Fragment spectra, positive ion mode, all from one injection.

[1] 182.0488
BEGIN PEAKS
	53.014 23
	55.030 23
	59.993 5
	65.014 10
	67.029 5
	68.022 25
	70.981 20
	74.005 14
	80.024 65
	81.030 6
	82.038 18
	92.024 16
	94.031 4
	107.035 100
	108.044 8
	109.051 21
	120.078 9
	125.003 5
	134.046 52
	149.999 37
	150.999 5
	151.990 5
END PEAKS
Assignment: Ion formula C6H8N5S+; adduct and structure open. Confidence 1.00. RT 1.7 min.
Peaks: 134.046 C5H4N5+ (loss of CH4S); 109.051 C4H5N4+ (loss of C2H3NS); 107.035 C4H3N4+ (loss of C2H5NS); 92.024 C4H2N3+ (loss of C2H6N2S); 82.038 C3H4N3+; 80.024 C3H2N3+; 74.005 C2H4NS+; 67.029 C3H3N2+; 65.014 C3HN2+; 55.030 C2H3N2+; 53.014 C2HN2+

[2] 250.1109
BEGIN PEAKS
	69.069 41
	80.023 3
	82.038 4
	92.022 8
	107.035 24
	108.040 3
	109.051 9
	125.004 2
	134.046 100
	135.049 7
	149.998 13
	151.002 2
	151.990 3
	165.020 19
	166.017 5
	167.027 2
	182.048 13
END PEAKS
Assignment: Likely formula C11H15N5S ([M+H]+, ion C11H16N5S+). Class: Imidazopyrimidines. Confidence 0.93. RT 1.7 min.
Possible structures for C11H15N5S [M+H]+ (probability): N-(3-methylbut-2-enyl)-2-methylsulfanyl-7H-purin-6-amine, CSc1nc(NCC=C(C)C)c2[nH]cnc2n1 (27%); other (73%)
Peaks: 182.048 C6H8N5S+ (loss of C5H8); 166.017 C5H4N5S+ (loss of C6H12); 134.046 C5H4N5+; 109.051 C4H5N4+; 107.035 C4H3N4+; 92.022 C4H2N3+; 82.038 C3H4N3+; 69.069 C5H9+

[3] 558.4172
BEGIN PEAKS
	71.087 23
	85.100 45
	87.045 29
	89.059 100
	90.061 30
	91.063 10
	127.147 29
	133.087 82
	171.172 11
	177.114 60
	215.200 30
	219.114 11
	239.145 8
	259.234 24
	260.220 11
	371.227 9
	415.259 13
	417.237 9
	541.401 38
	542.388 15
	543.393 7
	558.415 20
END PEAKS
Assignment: Ion formula C27H60NO10+; adduct and structure open. Class: Organooxygen compounds. Confidence 1.00. RT 2.2 min.
Peaks: 558.415 C27H60NO10+ (precursor); 542.388 C26H56NO10+ (loss of CH4); 371.227 C16H35O9+; 260.220 C14H30NO3+; 215.200 C13H27O2+; 171.172 C11H23O+; 127.147 C9H19+; 89.059 C4H9O2+; 87.045 C4H7O2+; 85.100 C6H13+

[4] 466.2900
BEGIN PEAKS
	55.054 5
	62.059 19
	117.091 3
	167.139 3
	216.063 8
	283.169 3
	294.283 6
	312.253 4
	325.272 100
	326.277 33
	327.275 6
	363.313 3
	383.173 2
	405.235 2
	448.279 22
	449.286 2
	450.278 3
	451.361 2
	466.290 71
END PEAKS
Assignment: Fragments are those of a lysophosphatidylethanolamine. Mass fits LPE 17:1, C22H44NO7P, as [M+H]+. RT 2.2 min.
Peaks: 466.290 C22H45NO7P+ (precursor); 448.279 C22H43NO6P+ (loss of H2O); 325.272 C20H37O3+; 312.253 C18H34NO3+; 62.059 C2H8NO+; 55.054 C4H7+

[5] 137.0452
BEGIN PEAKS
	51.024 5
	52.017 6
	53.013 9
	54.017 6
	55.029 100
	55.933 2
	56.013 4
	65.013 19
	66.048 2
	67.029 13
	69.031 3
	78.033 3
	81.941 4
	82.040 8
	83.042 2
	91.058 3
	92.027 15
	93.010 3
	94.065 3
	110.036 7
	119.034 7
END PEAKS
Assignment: Level 3: C5H4N4O | [M+H]+ | Hypoxanthine or isomer | O=c1[nH]cnc2[nH]cnc12. (Imidazopyrimidines). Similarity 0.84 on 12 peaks. RT 0.5 min.
Peaks: 119.034 C5H3N4+ (loss of H2O); 110.036 C4H4N3O+ (loss of HCN); 82.040 C3H4N3+ (loss of C2HNO); 67.029 C3H3N2+ (loss of C2H2N2O); 65.013 C3HN2+ (loss of C2H4N2O); 56.013 C2H2NO+ (loss of C3H3N3); 55.029 C2H3N2+ (loss of C3H2N2O); 53.013 C2HN2+ (loss of C3H4N2O)

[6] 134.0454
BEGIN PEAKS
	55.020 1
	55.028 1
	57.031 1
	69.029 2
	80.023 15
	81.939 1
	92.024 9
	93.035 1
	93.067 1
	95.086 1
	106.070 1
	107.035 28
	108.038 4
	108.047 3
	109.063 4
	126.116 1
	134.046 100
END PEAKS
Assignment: Likely formula C5H3N5 ([M+H]+, ion C5H4N5+). Confidence 0.90. RT 1.7 min.
Peaks: 134.046 C5H4N5+ (precursor); 107.035 C4H3N4+ (loss of HCN); 92.024 C4H2N3+ (loss of CH2N2); 80.023 C3H2N3+ (loss of C2H2N2)

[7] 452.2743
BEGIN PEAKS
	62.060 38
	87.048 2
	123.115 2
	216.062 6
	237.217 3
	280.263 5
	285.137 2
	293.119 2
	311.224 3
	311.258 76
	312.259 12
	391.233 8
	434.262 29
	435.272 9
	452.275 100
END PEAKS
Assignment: Lipid: LPE 16:1 (C21H42NO7P, [M+H]+). RT 2.1 min.
Peaks: 452.275 C21H43NO7P+ (precursor); 434.262 C21H41NO6P+ (loss of H2O); 311.258 C19H35O3+; 280.263 C18H34NO+; 216.062 C5H15NO6P+; 62.060 C2H8NO+

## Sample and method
Organism: Antarctic bacteria
Mass spectrometer: Agilent QTOF
Medium: M1
Treatment: sodium nitroprusside (SNP)
Data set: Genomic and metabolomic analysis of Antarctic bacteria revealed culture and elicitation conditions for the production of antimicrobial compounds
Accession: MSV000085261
